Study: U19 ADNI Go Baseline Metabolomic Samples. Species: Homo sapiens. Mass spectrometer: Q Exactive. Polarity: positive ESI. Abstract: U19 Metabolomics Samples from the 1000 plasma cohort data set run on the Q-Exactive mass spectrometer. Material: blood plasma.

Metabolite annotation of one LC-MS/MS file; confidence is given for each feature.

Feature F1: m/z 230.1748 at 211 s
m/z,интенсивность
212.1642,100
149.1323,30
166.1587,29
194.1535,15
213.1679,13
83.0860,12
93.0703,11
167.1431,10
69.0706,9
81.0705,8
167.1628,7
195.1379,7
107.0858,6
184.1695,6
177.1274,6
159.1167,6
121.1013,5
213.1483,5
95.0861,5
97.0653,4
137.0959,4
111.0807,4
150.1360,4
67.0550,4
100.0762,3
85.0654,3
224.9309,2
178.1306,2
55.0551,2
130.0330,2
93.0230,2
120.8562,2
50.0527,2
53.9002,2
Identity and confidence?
C12H24NO3+; most likely C12H23NO3 as [M+H]+. No structure assigned.
Fragment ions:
- m/z 213.1483 C12H21O3+ (NH3 lost)
- m/z 212.1642 C12H22NO2+ (H2O lost)
- m/z 195.1379 C12H19O2+ (H2O + NH3 lost)
- m/z 194.1535 C12H20NO+ (2 H2O lost)
- m/z 184.1695 C11H22NO+ (CH2O2 lost)
- m/z 177.1274 C12H17O+ (2 H2O + NH3 lost)
- m/z 167.1431 C11H19O+ (CH5NO2 lost)
- m/z 166.1587 C11H20N+ (CH2O2 + H2O lost)
- m/z 159.1167 C12H15+ (H9NO3 lost)
- m/z 149.1323 C11H17+ (CH7NO3 lost)
- m/z 137.0959 C9H13O+ (C3H11NO2 lost)
- m/z 121.1013 C9H13+
- m/z 111.0807 C7H11O+
- m/z 107.0858 C8H11+
- m/z 97.0653 C6H9O+
- m/z 95.0861 C7H11+
- m/z 93.0703 C7H9+
- m/z 83.0860 C6H11+
- m/z 81.0705 C6H9+
- m/z 69.0706 C5H9+
- m/z 67.0550 C5H7+
Candidates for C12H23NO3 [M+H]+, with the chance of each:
- 12-amino-12-oxododecanoic acid, NC(=O)CCCCCCCCCCC(=O)O (in silico) (0.21)
- other (0.79)

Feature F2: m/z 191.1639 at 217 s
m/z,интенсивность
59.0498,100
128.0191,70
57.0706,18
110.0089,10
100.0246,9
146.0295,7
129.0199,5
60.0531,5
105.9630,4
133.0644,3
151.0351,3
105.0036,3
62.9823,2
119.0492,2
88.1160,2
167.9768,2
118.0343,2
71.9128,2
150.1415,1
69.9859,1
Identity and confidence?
C10H23O3+; most likely C10H22O3 as [M+H]+. No structure assigned. Likely class: Organooxygen compounds.
Fragment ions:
- m/z 59.0498 C3H7O+
- m/z 57.0706 C4H9+
Candidates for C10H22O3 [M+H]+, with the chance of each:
- 1-(1-butoxypropan-2-yloxy)propan-2-ol, CCCCOCC(C)OCC(C)O (0.27)
- 2-(2-butoxypropoxy)propan-1-ol, CCCCOC(C)COC(C)CO (0.05)
- 3-(3-butoxypropoxy)propan-1-ol, CCCCOCCCOCCCO (in silico) (0.03)
- 1-(2-butoxypropoxy)propan-2-ol, CCCCOC(C)COCC(C)O (0.03)
- other (0.62)

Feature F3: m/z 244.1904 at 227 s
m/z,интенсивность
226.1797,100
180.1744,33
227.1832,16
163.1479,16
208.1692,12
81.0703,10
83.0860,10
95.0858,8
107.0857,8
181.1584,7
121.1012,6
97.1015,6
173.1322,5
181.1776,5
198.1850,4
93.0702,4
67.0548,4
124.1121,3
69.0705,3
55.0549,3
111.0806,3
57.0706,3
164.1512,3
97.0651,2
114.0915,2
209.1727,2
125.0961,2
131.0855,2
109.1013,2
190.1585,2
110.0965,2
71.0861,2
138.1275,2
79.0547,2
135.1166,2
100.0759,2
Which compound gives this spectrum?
C13H26NO3+; most likely C13H25NO3 as [M+H]+. No structure assigned.
Fragment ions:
- m/z 226.1797 C13H24NO2+ (H2O lost)
- m/z 208.1692 C13H22NO+ (2 H2O lost)
- m/z 198.1850 C12H24NO+ (CH2O2 lost)
- m/z 181.1584 C12H21O+ (CH5NO2 lost)
- m/z 180.1744 C12H22N+ (CH2O2 + H2O lost)
- m/z 173.1322 C13H17+ (H9NO3 lost)
- m/z 163.1479 C12H19+ (CH7NO3 lost)
- m/z 121.1012 C9H13+
- m/z 107.0857 C8H11+
- m/z 97.1015 C7H13+
- m/z 95.0858 C7H11+
- m/z 83.0860 C6H11+
- m/z 81.0703 C6H9+
Candidates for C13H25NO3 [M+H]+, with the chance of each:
- 13-amino-13-oxotridecanoic acid, NC(=O)CCCCCCCCCCCC(=O)O (in silico) (0.21)
- other (0.79)

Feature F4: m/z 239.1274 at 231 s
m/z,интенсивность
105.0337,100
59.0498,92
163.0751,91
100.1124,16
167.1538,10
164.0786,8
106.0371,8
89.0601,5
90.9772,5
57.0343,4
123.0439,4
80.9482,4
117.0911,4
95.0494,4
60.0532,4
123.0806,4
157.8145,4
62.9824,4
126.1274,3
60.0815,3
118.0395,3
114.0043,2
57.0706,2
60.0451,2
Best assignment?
C13H19O4+; most likely C13H18O4 as [M+H]+. No structure assigned.
Fragment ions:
- m/z 163.0751 C10H11O2+ (C3H8O2 lost)
- m/z 123.0439 C7H7O2+
- m/z 105.0337 C7H5O+
- m/z 89.0601 C4H9O2+
- m/z 59.0498 C3H7O+
- m/z 57.0343 C3H5O+
Candidates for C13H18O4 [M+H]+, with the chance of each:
- 1-(1-hydroxypropan-2-yloxy)propan-2-yl benzoate, CC(CO)OCC(C)OC(=O)c1ccccc1 (0.05)
- 3-(3-hydroxypropoxy)propyl benzoate, O=C(OCCCOCCCO)c1ccccc1 (0.04)
- 1-(2-hydroxypropoxy)propan-2-yl benzoate, CC(O)COCC(C)OC(=O)c1ccccc1 (0.03)
- other (0.88)

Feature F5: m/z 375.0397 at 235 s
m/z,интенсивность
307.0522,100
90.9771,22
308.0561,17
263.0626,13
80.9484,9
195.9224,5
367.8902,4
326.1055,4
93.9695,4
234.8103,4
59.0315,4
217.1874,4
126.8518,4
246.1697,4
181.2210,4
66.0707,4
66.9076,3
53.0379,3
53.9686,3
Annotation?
Not annotated.

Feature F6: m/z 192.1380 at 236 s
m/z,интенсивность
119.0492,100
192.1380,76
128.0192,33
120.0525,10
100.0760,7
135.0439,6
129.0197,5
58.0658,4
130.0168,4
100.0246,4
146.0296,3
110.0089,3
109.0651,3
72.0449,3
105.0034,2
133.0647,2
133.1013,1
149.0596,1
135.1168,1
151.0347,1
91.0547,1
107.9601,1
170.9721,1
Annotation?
Ion formula C12H18NO+; adduct and structure open. Likely class: Benzene and substituted derivatives.
Fragment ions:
- m/z 192.1380 precursor
- m/z 119.0492 C8H7O+ (C4H11N lost)
- m/z 100.0760 C5H10NO+ (C7H8 lost)
- m/z 58.0658 C3H8N+

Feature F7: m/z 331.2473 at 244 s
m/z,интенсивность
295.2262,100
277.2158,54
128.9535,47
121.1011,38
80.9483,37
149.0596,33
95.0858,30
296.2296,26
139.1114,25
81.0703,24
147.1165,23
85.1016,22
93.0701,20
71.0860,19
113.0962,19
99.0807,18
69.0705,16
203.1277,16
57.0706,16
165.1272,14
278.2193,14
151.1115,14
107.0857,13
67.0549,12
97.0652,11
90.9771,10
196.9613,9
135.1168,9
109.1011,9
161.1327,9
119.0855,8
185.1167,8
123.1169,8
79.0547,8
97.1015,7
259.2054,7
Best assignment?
C18H35O5+; most likely C18H34O5 as [M+H]+. No structure assigned.
Fragment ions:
- m/z 295.2262 C18H31O3+ (2 H2O lost)
- m/z 277.2158 C18H29O2+ (3 H2O lost)
- m/z 259.2054 C18H27O+ (H8O4 lost)
- m/z 203.1277 C10H19O4+
- m/z 185.1167 C10H17O3+
- m/z 165.1272 C11H17O+
- m/z 161.1327 C12H17+
- m/z 151.1115 C10H15O+
- m/z 149.0596 C9H9O2+
- m/z 147.1165 C11H15+
- m/z 139.1114 C9H15O+
- m/z 135.1168 C10H15+
- m/z 123.1169 C9H15+
- m/z 121.1011 C9H13+
- m/z 119.0855 C9H11+
- m/z 113.0962 C7H13O+
- m/z 109.1011 C8H13+
- m/z 107.0857 C8H11+
- m/z 99.0807 C6H11O+
- m/z 97.1015 C7H13+
- m/z 97.0652 C6H9O+
- m/z 95.0858 C7H11+
- m/z 93.0701 C7H9+
- m/z 85.1016 C6H13+
- m/z 81.0703 C6H9+
- m/z 79.0547 C6H7+
- m/z 71.0860 C5H11+
- m/z 69.0705 C5H9+
- m/z 67.0549 C5H7+
- m/z 57.0706 C4H9+

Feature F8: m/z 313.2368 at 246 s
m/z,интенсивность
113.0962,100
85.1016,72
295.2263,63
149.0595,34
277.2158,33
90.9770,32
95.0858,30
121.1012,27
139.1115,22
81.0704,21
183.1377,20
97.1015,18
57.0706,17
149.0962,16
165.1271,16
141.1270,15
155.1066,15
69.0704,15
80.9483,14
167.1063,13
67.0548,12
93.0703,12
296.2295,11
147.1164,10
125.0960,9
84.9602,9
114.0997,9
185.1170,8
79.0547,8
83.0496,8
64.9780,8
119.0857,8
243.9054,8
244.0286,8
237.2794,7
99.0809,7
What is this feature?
Ion formula C18H33O4+; adduct and structure open.
Fragment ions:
- m/z 295.2263 C18H31O3+ (H2O lost)
- m/z 277.2158 C18H29O2+ (2 H2O lost)
- m/z 185.1170 C10H17O3+
- m/z 183.1377 C11H19O2+
- m/z 167.1063 C10H15O2+
- m/z 165.1271 C11H17O+
- m/z 155.1066 C9H15O2+
- m/z 149.0962 C10H13O+
- m/z 149.0595 C9H9O2+
- m/z 147.1164 C11H15+
- m/z 141.1270 C9H17O+
- m/z 139.1115 C9H15O+
- m/z 125.0960 C8H13O+
- m/z 121.1012 C9H13+
- m/z 119.0857 C9H11+
- m/z 113.0962 C7H13O+
- m/z 99.0809 C6H11O+
- m/z 97.1015 C7H13+
- m/z 95.0858 C7H11+
- m/z 93.0703 C7H9+
- m/z 85.1016 C6H13+
- m/z 83.0496 C5H7O+
- m/z 81.0704 C6H9+
- m/z 79.0547 C6H7+
- m/z 69.0704 C5H9+
- m/z 67.0548 C5H7+
- m/z 57.0706 C4H9+
Candidates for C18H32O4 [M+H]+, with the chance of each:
- 10,12-dioxooctadecanoic acid, CCCCCCC(=O)CC(=O)CCCCCCCCC(=O)O (0.13)
- other (0.87)

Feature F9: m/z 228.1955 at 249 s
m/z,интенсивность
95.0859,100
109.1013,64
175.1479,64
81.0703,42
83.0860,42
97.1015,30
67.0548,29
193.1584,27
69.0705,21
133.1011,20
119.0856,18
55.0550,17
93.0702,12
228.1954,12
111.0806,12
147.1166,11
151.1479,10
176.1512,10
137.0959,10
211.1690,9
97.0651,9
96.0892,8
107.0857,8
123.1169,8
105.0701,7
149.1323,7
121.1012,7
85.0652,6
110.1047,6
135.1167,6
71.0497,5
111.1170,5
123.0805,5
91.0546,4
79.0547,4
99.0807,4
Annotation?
Ion formula C13H26NO2+; adduct and structure open.
Fragment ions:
- m/z 228.1954 precursor
- m/z 211.1690 C13H23O2+ (NH3 lost)
- m/z 193.1584 C13H21O+ (H2O + NH3 lost)
- m/z 175.1479 C13H19+ (2 H2O + NH3 lost)
- m/z 151.1479 C11H19+ (C2H7NO2 lost)
- m/z 149.1323 C11H17+ (C2H9NO2 lost)
- m/z 147.1166 C11H15+ (C2H11NO2 lost)
- m/z 135.1167 C10H15+ (C3H11NO2 lost)
- m/z 133.1011 C10H13+ (C3H13NO2 lost)
- m/z 123.1169 C9H15+
- m/z 123.0805 C8H11O+
- m/z 121.1012 C9H13+
- m/z 119.0856 C9H11+
- m/z 111.1170 C8H15+
- m/z 111.0806 C7H11O+
- m/z 109.1013 C8H13+
- m/z 107.0857 C8H11+
- m/z 105.0701 C8H9+
- m/z 97.1015 C7H13+
- m/z 97.0651 C6H9O+
- m/z 95.0859 C7H11+
- m/z 93.0702 C7H9+
- m/z 91.0546 C7H7+
- m/z 85.0652 C5H9O+
- m/z 83.0860 C6H11+
- m/z 81.0703 C6H9+
- m/z 79.0547 C6H7+
- m/z 71.0497 C4H7O+
- m/z 69.0705 C5H9+
- m/z 67.0548 C5H7+
- m/z 55.0550 C4H7+

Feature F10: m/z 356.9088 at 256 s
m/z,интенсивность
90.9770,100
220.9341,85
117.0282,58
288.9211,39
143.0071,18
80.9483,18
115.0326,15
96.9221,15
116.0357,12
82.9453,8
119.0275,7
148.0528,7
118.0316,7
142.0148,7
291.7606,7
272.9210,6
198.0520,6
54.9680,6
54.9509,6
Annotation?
Not annotated.

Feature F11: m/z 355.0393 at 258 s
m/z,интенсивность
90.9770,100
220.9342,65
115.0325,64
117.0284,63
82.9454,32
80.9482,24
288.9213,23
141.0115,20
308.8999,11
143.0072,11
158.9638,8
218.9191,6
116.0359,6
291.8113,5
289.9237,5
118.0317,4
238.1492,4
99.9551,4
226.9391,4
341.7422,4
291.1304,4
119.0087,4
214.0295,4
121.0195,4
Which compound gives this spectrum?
No annotation.

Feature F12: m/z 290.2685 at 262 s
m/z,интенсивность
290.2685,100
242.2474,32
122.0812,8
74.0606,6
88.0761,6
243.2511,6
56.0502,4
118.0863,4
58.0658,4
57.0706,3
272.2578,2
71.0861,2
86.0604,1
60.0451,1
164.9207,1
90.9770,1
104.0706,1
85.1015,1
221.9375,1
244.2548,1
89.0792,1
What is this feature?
C16H36NO3+; most likely C16H35NO3 as [M+H]+. No structure assigned.
Fragment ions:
- m/z 290.2685 precursor
- m/z 272.2578 C16H34NO2+ (H2O lost)
- m/z 242.2474 C15H32NO+ (CH4O2 lost)
- m/z 122.0812 C4H12NO3+
- m/z 118.0863 C5H12NO2+
- m/z 88.0761 C4H10NO+
- m/z 74.0606 C3H8NO+
- m/z 71.0861 C5H11+
- m/z 58.0658 C3H8N+
- m/z 57.0706 C4H9+
- m/z 56.0502 C3H6N+
Candidates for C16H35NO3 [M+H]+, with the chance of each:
- N,N-bis(2-hydroxyethyl)dodecan-1-amine oxide, CCCCCCCCCCCC[N+]([O-])(CCO)CCO (0.49)
- other (0.51)

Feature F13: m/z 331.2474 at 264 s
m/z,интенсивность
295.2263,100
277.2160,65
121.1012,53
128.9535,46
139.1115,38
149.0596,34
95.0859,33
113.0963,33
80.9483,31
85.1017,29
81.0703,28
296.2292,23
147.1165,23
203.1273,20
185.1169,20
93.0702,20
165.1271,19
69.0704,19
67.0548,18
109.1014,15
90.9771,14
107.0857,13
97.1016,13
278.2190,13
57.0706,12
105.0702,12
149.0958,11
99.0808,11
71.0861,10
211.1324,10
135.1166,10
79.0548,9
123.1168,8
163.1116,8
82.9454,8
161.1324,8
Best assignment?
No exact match. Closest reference: FA 18:1;O2 ([M+H]+ 315.2530), shifted by +15.9949 (+O). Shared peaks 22, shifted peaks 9. That gives C18H34O5 ([M+H]+). The link is tentative.
Fragment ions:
- m/z 295.2263 C18H31O3+ (2 H2O lost)
- m/z 277.2160 C18H29O2+ (3 H2O lost)
- m/z 203.1273 C10H19O4+
- m/z 165.1271 C11H17O+
- m/z 163.1116 C11H15O+
- m/z 161.1324 C12H17+
- m/z 149.0958 C10H13O+
- m/z 149.0596 C9H9O2+
- m/z 147.1165 C11H15+
- m/z 139.1115 C9H15O+
- m/z 135.1166 C10H15+
- m/z 123.1168 C9H15+
- m/z 121.1012 C9H13+
- m/z 113.0963 C7H13O+
- m/z 109.1014 C8H13+
- m/z 107.0857 C8H11+
- m/z 99.0808 C6H11O+
- m/z 97.1016 C7H13+
- m/z 95.0859 C7H11+
- m/z 93.0702 C7H9+
- m/z 85.1017 C6H13+
- m/z 81.0703 C6H9+
- m/z 79.0548 C6H7+
- m/z 71.0861 C5H11+
- m/z 69.0704 C5H9+
- m/z 67.0548 C5H7+
- m/z 57.0706 C4H9+

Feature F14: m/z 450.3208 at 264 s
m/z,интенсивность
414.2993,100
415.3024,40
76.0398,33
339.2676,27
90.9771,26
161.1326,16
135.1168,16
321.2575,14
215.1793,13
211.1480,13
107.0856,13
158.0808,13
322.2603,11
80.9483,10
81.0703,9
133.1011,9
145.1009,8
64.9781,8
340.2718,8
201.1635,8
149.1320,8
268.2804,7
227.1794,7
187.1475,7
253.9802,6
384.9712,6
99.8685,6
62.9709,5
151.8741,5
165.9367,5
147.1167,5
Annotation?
Glycoursodeoxycholic acid, CC(CCC(=O)NCC(=O)O)C1CCC2C3C(O)CC4CC(O)CCC4(C)C3CCC12C or a close isomer (C26H43NO5, [M+H]+).
Fragment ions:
- m/z 414.2993 C26H40NO3+ (2 H2O lost)
- m/z 339.2676 C24H35O+
- m/z 321.2575 C24H33+
- m/z 227.1794 C17H23+
- m/z 215.1793 C16H23+
- m/z 211.1480 C16H19+
- m/z 201.1635 C15H21+
- m/z 187.1475 C14H19+
- m/z 161.1326 C12H17+
- m/z 158.0808 C7H12NO3+
- m/z 149.1320 C11H17+
- m/z 147.1167 C11H15+
- m/z 145.1009 C11H13+
- m/z 135.1168 C10H15+
- m/z 133.1011 C10H13+
- m/z 107.0856 C8H11+
- m/z 81.0703 C6H9+
- m/z 76.0398 C2H6NO2+
Candidates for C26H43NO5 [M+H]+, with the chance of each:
- Glycoursodeoxycholic acid, CC(CCC(=O)NCC(=O)O)C1CCC2C3C(O)CC4CC(O)CCC4(C)C3CCC12C (0.38)
- glycodeoxycholic acid, CC(CCC(=O)NCC(=O)O)C1CCC2C3CCC4CC(O)CCC4(C)C3CC(O)C12C (0.06)
- Glycohyodeoxycholic acid, CC(CCC(=O)NCC(=O)O)C1CCC2C3CC(O)C4CC(O)CCC4(C)C3CCC12C (0.05)
- other (0.51)

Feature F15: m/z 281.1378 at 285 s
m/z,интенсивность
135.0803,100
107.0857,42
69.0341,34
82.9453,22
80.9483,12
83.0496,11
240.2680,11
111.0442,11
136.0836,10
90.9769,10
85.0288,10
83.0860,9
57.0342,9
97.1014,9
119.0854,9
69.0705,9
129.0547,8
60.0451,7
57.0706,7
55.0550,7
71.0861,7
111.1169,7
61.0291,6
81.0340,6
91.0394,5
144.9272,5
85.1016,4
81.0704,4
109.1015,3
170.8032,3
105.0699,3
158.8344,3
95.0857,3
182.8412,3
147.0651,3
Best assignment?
Ion formula C15H21O5+; adduct and structure open.
Fragment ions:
- m/z 135.0803 C9H11O+
- m/z 129.0547 C6H9O3+
- m/z 119.0854 C9H11+
- m/z 111.1169 C8H15+
- m/z 111.0442 C6H7O2+
- m/z 107.0857 C8H11+
- m/z 97.1014 C7H13+
- m/z 91.0394 C3H7O3+
- m/z 85.1016 C6H13+
- m/z 85.0288 C4H5O2+
- m/z 83.0860 C6H11+
- m/z 83.0496 C5H7O+
- m/z 81.0340 C5H5O+
- m/z 71.0861 C5H11+
- m/z 69.0705 C5H9+
- m/z 69.0341 C4H5O+
- m/z 61.0291 C2H5O2+
- m/z 57.0706 C4H9+
- m/z 57.0342 C3H5O+
- m/z 55.0550 C4H7+
Candidates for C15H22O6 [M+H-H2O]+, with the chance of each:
- Cc1ccc(C2OC(CO)C(O)C(C(O)CO)O2)cc1C (0.27)
- Cc1ccc(C2OCC(O)C(C(O)C(O)CO)O2)cc1C (0.09)
- Cc1ccc(C2OCC(O)C(C(O)C(O)CO)O2)c(C)c1 (0.07)
- other (0.57)

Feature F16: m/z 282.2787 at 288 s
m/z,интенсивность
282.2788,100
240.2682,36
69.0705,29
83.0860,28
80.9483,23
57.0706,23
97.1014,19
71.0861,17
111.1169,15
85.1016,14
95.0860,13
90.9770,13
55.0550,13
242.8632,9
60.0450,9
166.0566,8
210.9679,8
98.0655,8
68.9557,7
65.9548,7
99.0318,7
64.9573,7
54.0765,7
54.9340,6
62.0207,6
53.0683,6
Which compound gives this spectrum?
Ion formula C18H36NO+; adduct and structure open.
Fragment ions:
- m/z 282.2788 precursor
- m/z 240.2682 C16H34N+ (C2H2O lost)
- m/z 111.1169 C8H15+
- m/z 97.1014 C7H13+
- m/z 95.0860 C7H11+
- m/z 85.1016 C6H13+
- m/z 83.0860 C6H11+
- m/z 71.0861 C5H11+
- m/z 69.0705 C5H9+
- m/z 60.0450 C2H6NO+
- m/z 57.0706 C4H9+
- m/z 55.0550 C4H7+
Candidates, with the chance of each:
- CCCCCCC=CCCCCCCCCNC(C)=O as [M+H]+ (in silico) (0.08)
- N-[(2S,3R)-3-hydroxyhexadecan-2-yl]acetamide, CCCCCCCCCCCCCC(O)C(C)NC(C)=O as [M+H-H2O]+ (0.04)
- other (0.88)

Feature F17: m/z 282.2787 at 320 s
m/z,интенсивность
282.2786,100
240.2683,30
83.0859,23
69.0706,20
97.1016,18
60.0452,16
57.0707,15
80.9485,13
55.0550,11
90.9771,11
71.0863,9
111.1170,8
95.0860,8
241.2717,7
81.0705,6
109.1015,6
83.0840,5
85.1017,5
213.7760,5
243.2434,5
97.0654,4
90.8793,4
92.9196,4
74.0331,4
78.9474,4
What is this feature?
Ion formula C18H36NO+; adduct and structure open.
Fragment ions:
- m/z 282.2786 precursor
- m/z 240.2683 C16H34N+ (C2H2O lost)
- m/z 111.1170 C8H15+
- m/z 109.1015 C8H13+
- m/z 97.1016 C7H13+
- m/z 97.0654 C6H9O+
- m/z 95.0860 C7H11+
- m/z 85.1017 C6H13+
- m/z 83.0859 C6H11+
- m/z 81.0705 C6H9+
- m/z 71.0863 C5H11+
- m/z 69.0706 C5H9+
- m/z 60.0452 C2H6NO+
- m/z 57.0707 C4H9+
- m/z 55.0550 C4H7+
Candidates, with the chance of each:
- CCCCCCC=CCCCCCCCCNC(C)=O as [M+H]+ (in silico) (0.08)
- N-[(2S,3R)-3-hydroxyhexadecan-2-yl]acetamide, CCCCCCCCCCCCCC(O)C(C)NC(C)=O as [M+H-H2O]+ (0.04)
- other (0.88)

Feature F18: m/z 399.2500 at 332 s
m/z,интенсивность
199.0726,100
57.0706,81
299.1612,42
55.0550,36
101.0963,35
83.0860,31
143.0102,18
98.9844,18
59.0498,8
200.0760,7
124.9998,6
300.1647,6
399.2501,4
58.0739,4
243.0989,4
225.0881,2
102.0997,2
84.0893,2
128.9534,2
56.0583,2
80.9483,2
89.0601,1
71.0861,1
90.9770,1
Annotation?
Best structure, with high confidence: Tri(butoxyethyl)phosphate, CCCCOCCOP(=O)(OCCOCCCC)OCCOCCCC (C18H39O7P, [M+H]+). Likely class: Organic phosphoric acids and derivatives.
Fragment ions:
- m/z 399.2501 precursor
- m/z 299.1612 C12H28O6P+
- m/z 199.0726 C6H16O5P+
- m/z 143.0102 C2H8O5P+
- m/z 124.9998 C2H6O4P+
- m/z 101.0963 C6H13O+
- m/z 98.9844 H4O4P+
- m/z 83.0860 C6H11+
- m/z 59.0498 C3H7O+
- m/z 57.0706 C4H9+
- m/z 55.0550 C4H7+
Candidates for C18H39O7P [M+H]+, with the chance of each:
- Tri(butoxyethyl)phosphate, CCCCOCCOP(=O)(OCCOCCCC)OCCOCCCC (0.97)
- other (0.03)
